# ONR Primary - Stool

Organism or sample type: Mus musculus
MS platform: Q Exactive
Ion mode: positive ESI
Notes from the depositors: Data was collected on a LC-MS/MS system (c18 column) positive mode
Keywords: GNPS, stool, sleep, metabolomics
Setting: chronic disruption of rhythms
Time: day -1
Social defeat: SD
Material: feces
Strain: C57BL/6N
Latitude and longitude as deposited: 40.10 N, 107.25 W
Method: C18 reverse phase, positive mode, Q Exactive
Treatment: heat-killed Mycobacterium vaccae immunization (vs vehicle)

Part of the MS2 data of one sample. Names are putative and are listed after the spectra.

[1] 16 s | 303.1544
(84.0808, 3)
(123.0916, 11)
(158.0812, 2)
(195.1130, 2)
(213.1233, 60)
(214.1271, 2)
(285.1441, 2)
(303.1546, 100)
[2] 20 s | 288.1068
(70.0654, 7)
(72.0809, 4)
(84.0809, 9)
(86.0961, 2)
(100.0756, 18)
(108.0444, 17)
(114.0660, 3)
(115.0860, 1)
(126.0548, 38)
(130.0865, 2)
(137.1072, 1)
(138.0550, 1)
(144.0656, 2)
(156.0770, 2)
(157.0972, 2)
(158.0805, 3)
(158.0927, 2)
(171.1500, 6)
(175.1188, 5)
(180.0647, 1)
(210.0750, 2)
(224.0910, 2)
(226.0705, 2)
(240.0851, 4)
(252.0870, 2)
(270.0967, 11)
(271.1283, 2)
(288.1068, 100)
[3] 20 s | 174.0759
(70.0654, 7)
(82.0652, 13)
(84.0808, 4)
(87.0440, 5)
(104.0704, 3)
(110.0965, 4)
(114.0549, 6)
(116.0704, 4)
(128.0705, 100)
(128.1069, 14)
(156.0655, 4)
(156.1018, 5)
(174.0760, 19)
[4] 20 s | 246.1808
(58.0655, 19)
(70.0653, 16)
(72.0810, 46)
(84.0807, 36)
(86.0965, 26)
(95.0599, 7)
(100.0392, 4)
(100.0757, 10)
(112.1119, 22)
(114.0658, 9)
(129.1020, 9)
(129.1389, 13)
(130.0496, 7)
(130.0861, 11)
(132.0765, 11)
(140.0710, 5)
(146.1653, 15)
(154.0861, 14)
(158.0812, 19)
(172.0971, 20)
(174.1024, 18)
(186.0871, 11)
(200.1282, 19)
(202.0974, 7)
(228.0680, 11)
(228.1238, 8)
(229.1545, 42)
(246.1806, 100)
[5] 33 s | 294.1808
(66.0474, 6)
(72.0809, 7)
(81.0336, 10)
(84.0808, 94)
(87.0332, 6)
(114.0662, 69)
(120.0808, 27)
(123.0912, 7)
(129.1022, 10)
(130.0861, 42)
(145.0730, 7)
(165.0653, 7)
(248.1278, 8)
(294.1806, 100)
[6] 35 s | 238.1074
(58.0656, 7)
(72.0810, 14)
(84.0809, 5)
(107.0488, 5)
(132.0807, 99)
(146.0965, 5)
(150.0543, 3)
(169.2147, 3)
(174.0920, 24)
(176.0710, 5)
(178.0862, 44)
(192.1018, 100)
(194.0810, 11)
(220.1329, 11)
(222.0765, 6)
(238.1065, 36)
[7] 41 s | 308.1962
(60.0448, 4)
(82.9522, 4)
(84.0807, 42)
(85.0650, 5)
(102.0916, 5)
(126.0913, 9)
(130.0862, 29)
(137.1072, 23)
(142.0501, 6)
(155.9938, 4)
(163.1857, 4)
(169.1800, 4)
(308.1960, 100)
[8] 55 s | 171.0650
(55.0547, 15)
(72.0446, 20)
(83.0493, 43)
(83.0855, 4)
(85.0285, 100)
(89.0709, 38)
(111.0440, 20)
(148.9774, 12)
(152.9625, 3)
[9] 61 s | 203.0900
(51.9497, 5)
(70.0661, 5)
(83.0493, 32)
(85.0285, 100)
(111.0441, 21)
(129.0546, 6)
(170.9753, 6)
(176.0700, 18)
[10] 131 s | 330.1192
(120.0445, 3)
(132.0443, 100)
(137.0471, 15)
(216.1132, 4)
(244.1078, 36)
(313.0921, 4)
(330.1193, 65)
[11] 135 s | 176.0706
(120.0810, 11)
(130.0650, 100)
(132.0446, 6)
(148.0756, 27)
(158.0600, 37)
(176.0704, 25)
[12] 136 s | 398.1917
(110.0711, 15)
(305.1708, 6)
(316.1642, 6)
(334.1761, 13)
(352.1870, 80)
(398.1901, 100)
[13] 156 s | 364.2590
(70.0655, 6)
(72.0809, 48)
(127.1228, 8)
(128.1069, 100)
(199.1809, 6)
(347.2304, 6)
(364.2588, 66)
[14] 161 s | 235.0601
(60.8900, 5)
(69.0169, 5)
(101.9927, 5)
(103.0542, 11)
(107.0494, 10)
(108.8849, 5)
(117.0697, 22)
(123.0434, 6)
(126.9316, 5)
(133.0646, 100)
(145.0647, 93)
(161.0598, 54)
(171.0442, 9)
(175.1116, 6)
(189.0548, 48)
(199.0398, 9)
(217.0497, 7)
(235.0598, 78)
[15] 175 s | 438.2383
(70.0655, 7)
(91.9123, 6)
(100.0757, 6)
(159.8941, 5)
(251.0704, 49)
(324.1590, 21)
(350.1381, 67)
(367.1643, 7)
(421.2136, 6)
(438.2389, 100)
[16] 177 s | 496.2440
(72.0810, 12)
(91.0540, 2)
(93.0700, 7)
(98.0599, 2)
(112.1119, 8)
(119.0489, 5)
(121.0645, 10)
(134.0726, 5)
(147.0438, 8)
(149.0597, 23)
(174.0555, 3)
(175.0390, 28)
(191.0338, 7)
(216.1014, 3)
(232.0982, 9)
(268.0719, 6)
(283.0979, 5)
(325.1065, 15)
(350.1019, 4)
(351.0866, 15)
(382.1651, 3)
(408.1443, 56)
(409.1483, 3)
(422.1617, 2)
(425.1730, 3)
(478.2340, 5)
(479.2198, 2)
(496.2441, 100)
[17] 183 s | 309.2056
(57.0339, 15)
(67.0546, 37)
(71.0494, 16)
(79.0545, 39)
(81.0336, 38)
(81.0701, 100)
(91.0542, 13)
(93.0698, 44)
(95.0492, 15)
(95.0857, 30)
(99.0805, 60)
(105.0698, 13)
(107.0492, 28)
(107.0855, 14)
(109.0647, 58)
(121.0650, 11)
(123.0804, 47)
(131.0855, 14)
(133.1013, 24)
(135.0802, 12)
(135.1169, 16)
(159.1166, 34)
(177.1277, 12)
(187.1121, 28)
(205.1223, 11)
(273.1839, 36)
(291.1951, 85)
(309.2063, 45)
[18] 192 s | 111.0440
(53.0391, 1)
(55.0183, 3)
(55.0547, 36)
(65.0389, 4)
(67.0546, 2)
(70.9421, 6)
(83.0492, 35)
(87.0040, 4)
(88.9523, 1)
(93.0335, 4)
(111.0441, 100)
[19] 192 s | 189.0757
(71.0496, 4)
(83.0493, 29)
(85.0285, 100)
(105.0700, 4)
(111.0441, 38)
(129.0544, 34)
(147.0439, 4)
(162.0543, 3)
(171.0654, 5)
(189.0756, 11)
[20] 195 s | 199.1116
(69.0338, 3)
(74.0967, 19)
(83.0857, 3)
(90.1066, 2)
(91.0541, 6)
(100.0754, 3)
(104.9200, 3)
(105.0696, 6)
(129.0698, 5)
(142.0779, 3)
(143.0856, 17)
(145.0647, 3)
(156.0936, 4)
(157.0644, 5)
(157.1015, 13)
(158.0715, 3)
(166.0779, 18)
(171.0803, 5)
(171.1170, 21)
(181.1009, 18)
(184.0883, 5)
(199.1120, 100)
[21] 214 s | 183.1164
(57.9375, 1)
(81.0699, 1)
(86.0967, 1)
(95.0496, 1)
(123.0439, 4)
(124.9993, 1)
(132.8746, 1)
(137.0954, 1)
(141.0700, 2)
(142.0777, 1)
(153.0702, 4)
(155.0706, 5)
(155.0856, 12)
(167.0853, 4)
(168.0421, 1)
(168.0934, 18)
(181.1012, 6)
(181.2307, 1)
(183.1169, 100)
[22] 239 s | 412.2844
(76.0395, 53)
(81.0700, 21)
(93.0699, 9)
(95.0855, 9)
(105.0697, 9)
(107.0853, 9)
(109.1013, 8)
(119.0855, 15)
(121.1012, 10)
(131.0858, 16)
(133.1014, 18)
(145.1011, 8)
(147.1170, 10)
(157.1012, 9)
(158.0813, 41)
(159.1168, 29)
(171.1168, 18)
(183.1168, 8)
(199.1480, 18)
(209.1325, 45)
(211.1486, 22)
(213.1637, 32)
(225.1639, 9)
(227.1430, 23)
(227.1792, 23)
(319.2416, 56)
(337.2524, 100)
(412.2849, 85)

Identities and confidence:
1 (303.1544): Ion C13H23N2O6+, likely [M+H]+ of C13H22N2O6; structure open.
Peak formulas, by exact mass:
- 303.1546 precursor
- 213.1233 C10H17N2O3+
- 123.0916 C7H11N2+
- 84.0808 C5H10N+
Ranked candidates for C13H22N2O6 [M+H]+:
- Palythinol, COC1=C(NC(C)CO)CC(O)(CO)CC1=NCC(=O)O: 16%
- COC1=C(NCCO)CC(O)(CO)CC1=[N+](C)CC(=O)[O-]: 6%
- not listed: 78%
2 (288.1068): Best formula C12H17NO7 as [M+H]+; not identified further.
Peak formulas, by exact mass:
- 288.1068 precursor
- 270.0967 C12H16NO6+
- 252.0870 C12H14NO5+
- 226.0705 C10H12NO5+
- 224.0910 C11H14NO4+
- 158.0805 C7H12NO3+
- 144.0656 C6H10NO3+
- 130.0865 C6H12NO2+
- 126.0548 C6H8NO2+
- 108.0444 C6H6NO+
- 100.0756 C5H10NO+
- 86.0961 C5H12N+
- 84.0809 C5H10N+
- 72.0809 C4H10N+
- 70.0654 C4H8N+
3 (174.0759): Ion C7H12NO4+, likely [M+H]+ of C7H11NO4; structure open. Likely class: Carboxylic acids and derivatives.
Peak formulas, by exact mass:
- 174.0760 precursor
- 128.0705 C6H10NO2+
- 116.0704 C5H10NO2+
- 114.0549 C5H8NO2+
- 87.0440 C4H7O2+
- 82.0652 C5H8N+
- 70.0654 C4H8N+
Ranked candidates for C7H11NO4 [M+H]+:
- 2,6-Piperidinedicarboxylic acid, O=C(O)C1CCCC(C(=O)O)N1: 14%
- not listed: 86%
4 (246.1808): Ion C11H24N3O3+, likely [M+H]+ of C11H23N3O3; structure open.
Peak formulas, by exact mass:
- 246.1806 precursor
- 229.1545 C11H21N2O3+
- 200.1282 C10H18NO3+
- 172.0971 C8H14NO3+
- 158.0812 C7H12NO3+
- 154.0861 C8H12NO2+
- 146.1653 C7H20N3+
- 132.0765 C4H10N3O2+
- 130.0861 C6H12NO2+
- 130.0496 C5H8NO3+
- 129.1389 C7H17N2+
- 129.1020 C6H13N2O+
- 114.0658 C4H8N3O+
- 112.1119 C7H14N+
- 100.0757 C5H10NO+
- 100.0392 C4H6NO2+
- 95.0599 C5H7N2+
- 86.0965 C5H12N+
- 84.0807 C5H10N+
- 72.0810 C4H10N+
- 70.0653 C4H8N+
- 58.0655 C3H8N+
Ranked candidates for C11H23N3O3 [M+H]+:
- N8-succinylspermidine, NCCCNCCCCNC(=O)CCC(=O)O: 45%
- not listed: 55%
5 (294.1808): Best ion formula, uncertain: C15H24N3O3+. Likely class: Carboxylic acids and derivatives.
Peak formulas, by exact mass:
- 294.1806 precursor
- 248.1278 C14H18NO3+
- 165.0653 C8H9N2O2+
- 130.0861 C6H12NO2+
- 129.1022 C6H13N2O+
- 123.0912 C7H11N2+
- 120.0808 C8H10N+
- 114.0662 C4H8N3O+
- 84.0808 C5H10N+
- 81.0336 C5H5O+
- 72.0809 C4H10N+
6 (238.1074): Ion C12H16NO4+, likely [M+H]+ of C12H15NO4; structure open. Likely class: Carboxylic acids and derivatives.
Peak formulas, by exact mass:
- 238.1065 precursor
- 222.0765 C11H12NO4+
- 194.0810 C10H12NO3+
- 192.1018 C11H14NO2+
- 178.0862 C10H12NO2+
- 176.0710 C10H10NO2+
- 174.0920 C11H12NO+
- 146.0965 C10H12N+
- 132.0807 C9H10N+
- 107.0488 C7H7O+
- 84.0809 C5H10N+
- 72.0810 C4H10N+
- 58.0656 C3H8N+
Ranked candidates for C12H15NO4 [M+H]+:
- 2-(2-carboxyethylamino)-3-phenylpropanoic acid, O=C(O)CCNC(Cc1ccccc1)C(=O)O (in silico): 22%
- not listed: 78%
7 (308.1962): Composition C16H26N3O3+; not identified further. Likely class: Carboxylic acids and derivatives.
Peak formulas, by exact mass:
- 308.1960 precursor
- 142.0501 C6H8NO3+
- 137.1072 C8H13N2+
- 130.0862 C6H12NO2+
- 126.0913 C7H12NO+
- 102.0916 C5H12NO+
- 85.0650 C5H9O+
- 84.0807 C5H10N+
- 60.0448 C2H6NO+
Ranked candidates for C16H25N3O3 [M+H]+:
- CC(=O)NC(CCCCn1c(C)nc2c1CCCC2)C(=O)O (in silico): 9%
- CC(=O)NC(CCCCn1ccnc1C1CCCC1)C(=O)O (in silico): 4%
- not listed: 87%
8 (171.0650): Composition C8H11O4+; not identified further.
Peak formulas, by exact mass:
- 111.0440 C6H7O2+
- 85.0285 C4H5O2+
- 83.0855 C6H11+
- 83.0493 C5H7O+
- 55.0547 C4H7+
9 (203.0900): Composition C9H15O5+; not identified further.
Peak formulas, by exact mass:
- 129.0546 C6H9O3+
- 111.0441 C6H7O2+
- 85.0285 C4H5O2+
- 83.0493 C5H7O+
10 (330.1192): Best formula C15H15N5O4 as [M+H]+; not identified further.
Peak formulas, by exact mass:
- 330.1193 precursor
- 244.1078 C13H14N3O2+
- 216.1132 C12H14N3O+
- 137.0471 C7H7NO2+•
- 132.0443 C8H6NO+
11 (176.0706): Ion C10H10NO2+, likely [M+H]+ of C10H9NO2; structure open.
Peak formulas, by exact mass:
- 176.0704 precursor
- 158.0600 C10H8NO+
- 148.0756 C9H10NO+
- 132.0446 C8H6NO+
- 130.0650 C9H8N+
- 120.0810 C8H10N+
12 (398.1917): C18H28N3O7+ fits the precursor and fragments; [M+H]+ of C18H27N3O7. Structure not assigned.
Peak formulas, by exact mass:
- 398.1901 precursor
- 352.1870 C17H26N3O5+
- 334.1761 C17H24N3O4+
- 305.1708 C13H25N2O6+
- 110.0711 C5H8N3+
13 (364.2590): Composition C20H34N3O3+; not identified further.
Peak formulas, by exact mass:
- 364.2588 precursor
- 199.1809 C11H23N2O+
- 128.1069 C7H14NO+
- 127.1228 C7H15N2+
- 72.0809 C4H10N+
- 70.0655 C4H8N+
14 (235.0601): Ion C12H11O5+, likely [M+H]+ of C12H10O5; structure open.
Peak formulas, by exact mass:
- 235.0598 precursor
- 217.0497 C12H9O4+
- 199.0398 C12H7O3+
- 189.0548 C11H9O3+
- 171.0442 C11H7O2+
- 161.0598 C10H9O2+
- 145.0647 C10H9O+
- 133.0646 C9H9O+
- 123.0434 C7H7O2+
- 117.0697 C9H9+
- 107.0494 C7H7O+
- 103.0542 C8H7+
15 (438.2383): Ion C25H32N3O4+, likely [M+H]+ of C25H31N3O4; structure open.
Peak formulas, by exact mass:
- 438.2389 precursor
- 421.2136 C25H29N2O4+
- 367.1643 C21H23N2O4+
- 350.1381 C21H20NO4+
- 324.1590 C20H22NO3+
- 251.0704 C16H11O3+
- 100.0757 C5H10NO+
- 70.0655 C4H8N+
16 (496.2440): Ion C27H34N3O6+, likely [M+H]+ of C27H33N3O6; structure open.
Peak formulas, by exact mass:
- 496.2441 precursor
- 478.2340 C27H32N3O5+
- 408.1443 C23H22NO6+
- 382.1651 C22H24NO5+
- 351.0866 C20H15O6+
- 350.1019 C20H16NO5+
- 325.1065 C19H17O5+
- 268.0719 C14H10N3O3+
- 216.1014 C13H14NO2+
- 191.0338 C10H7O4+
- 175.0390 C10H7O3+
- 174.0555 C10H8NO2+
- 149.0597 C9H9O2+
- 147.0438 C9H7O2+
- 121.0645 C8H9O+
- 119.0489 C8H7O+
- 112.1119 C7H14N+
- 93.0700 C7H9+
- 72.0810 C4H10N+
Ranked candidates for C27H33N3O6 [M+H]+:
- COc1ccc2cc1Oc1cc(cc(OC)c1O)C=CC(=O)NCCCCNCCCNC(=O)C=C2: 7%
- COc1cc2ccc1Oc1cc(cc(OC)c1O)C=CC(=O)NCCCCNCCCNC(=O)C=C2 (in silico): 5%
- COc1c2ccc(c1OC)Oc1cc(ccc1O)C=CC(=O)NCCCNCCCCNC(=O)C=C2: 4%
- not listed: 84%
17 (309.2056): Composition C18H29O4+; not identified further.
Peak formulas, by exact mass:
- 309.2063 precursor
- 291.1951 C18H27O3+
- 273.1839 C18H25O2+
- 205.1223 C13H17O2+
- 177.1277 C12H17O+
- 159.1166 C12H15+
- 135.1169 C10H15+
- 135.0802 C9H11O+
- 133.1013 C10H13+
- 131.0855 C10H11+
- 123.0804 C8H11O+
- 121.0650 C8H9O+
- 109.0647 C7H9O+
- 107.0855 C8H11+
- 107.0492 C7H7O+
- 105.0698 C8H9+
- 99.0805 C6H11O+
- 95.0857 C7H11+
- 95.0492 C6H7O+
- 93.0698 C7H9+
- 91.0542 C7H7+
- 81.0701 C6H9+
- 81.0336 C5H5O+
- 79.0545 C6H7+
- 71.0494 C4H7O+
- 67.0546 C5H7+
- 57.0339 C3H5O+
18 (111.0440): Composition C6H7O2+; not identified further. Possibly an in-source product of 19.
Peak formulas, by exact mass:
- 111.0441 precursor
- 93.0335 C6H5O+
- 83.0492 C5H7O+
- 67.0546 C5H7+
- 65.0389 C5H5+
- 55.0547 C4H7+
- 55.0183 C3H3O+
19 (189.0757): Composition C8H13O5+; not identified further.
Peak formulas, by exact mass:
- 189.0756 precursor
- 171.0654 C8H11O4+
- 129.0544 C6H9O3+
- 111.0441 C6H7O2+
- 85.0285 C4H5O2+
- 83.0493 C5H7O+
- 71.0496 C4H7O+
20 (199.1116): Composition C14H15O+; not identified further.
Peak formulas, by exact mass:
- 199.1120 precursor
- 184.0883 C13H12O+•
- 181.1009 C14H13+
- 171.1170 C13H15+
- 171.0803 C12H11O+
- 166.0779 C13H10+•
- 157.1015 C12H13+
- 157.0644 C11H9O+
- 156.0936 C12H12+•
- 145.0647 C10H9O+
- 143.0856 C11H11+
- 142.0779 C11H10+•
- 129.0698 C10H9+
- 105.0696 C8H9+
- 91.0541 C7H7+
- 83.0857 C6H11+
- 69.0338 C4H5O+
21 (183.1164): Composition C14H15+; not identified further.
Peak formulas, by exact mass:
- 183.1169 precursor
- 168.0934 C13H12+•
- 167.0853 C13H11+
- 155.0856 C12H11+
- 153.0702 C12H9+
- 141.0700 C11H9+
- 81.0699 C6H9+
22 (412.2844): Composition C26H38NO3+; not identified further. Likely class: Steroids and steroid derivatives.
Peak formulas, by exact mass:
- 412.2849 precursor
- 337.2524 C24H33O+
- 319.2416 C24H31+
- 227.1792 C17H23+
- 227.1430 C16H19O+
- 225.1639 C17H21+
- 213.1637 C16H21+
- 211.1486 C16H19+
- 209.1325 C16H17+
- 199.1480 C15H19+
- 183.1168 C14H15+
- 171.1168 C13H15+
- 159.1168 C12H15+
- 158.0813 C7H12NO3+
- 157.1012 C12H13+
- 147.1170 C11H15+
- 145.1011 C11H13+
- 133.1014 C10H13+
- 131.0858 C10H11+
- 121.1012 C9H13+
- 119.0855 C9H11+
- 109.1013 C8H13+
- 107.0853 C8H11+
- 105.0697 C8H9+
- 95.0855 C7H11+
- 93.0699 C7H9+
- 81.0700 C6H9+
- 76.0395 C2H6NO2+
